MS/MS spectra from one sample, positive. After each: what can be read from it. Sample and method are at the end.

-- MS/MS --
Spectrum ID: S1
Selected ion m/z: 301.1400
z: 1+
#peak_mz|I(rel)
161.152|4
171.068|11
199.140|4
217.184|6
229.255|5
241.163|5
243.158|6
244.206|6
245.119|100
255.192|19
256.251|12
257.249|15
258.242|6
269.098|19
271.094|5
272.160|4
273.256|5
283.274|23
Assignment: C16H22NaO4+; most likely C16H22O4 as [M+Na]+. No structure assigned. Another ion of the same compound would help confirm this. Retention time: 11.9 min.

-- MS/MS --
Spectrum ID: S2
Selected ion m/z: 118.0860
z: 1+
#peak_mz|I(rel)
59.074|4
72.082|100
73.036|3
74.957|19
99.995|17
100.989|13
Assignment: Composition C5H12NO2+; not identified further. Retention time: 5.8 min.

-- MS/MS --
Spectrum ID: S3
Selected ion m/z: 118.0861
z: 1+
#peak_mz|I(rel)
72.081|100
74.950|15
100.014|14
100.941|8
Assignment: Composition C5H12NO2+; not identified further. Retention time: 5.4 min.

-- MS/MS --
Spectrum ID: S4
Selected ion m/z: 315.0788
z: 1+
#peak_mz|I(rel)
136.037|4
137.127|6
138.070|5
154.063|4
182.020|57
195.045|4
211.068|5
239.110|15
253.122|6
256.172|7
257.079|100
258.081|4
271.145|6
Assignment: [M+Na]+ of C10H16N2O8: EDTA, O=C(O)CN(CCN(CC(=O)O)CC(=O)O)CC(=O)O. Retention time: 2.1 min.
Possible structures for C10H16N2O8 [M+Na]+ (probability): EDTA, O=C(O)CN(CCN(CC(=O)O)CC(=O)O)CC(=O)O (1.00); none of these (0.00)

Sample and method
Organism or sample type: Homo sapiens
Acquired on: LTQ Orbitrap Velos (Thermo Scientific)
Study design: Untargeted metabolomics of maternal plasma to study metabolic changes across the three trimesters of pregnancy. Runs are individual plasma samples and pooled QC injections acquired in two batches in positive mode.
Material: maternal plasma
Study: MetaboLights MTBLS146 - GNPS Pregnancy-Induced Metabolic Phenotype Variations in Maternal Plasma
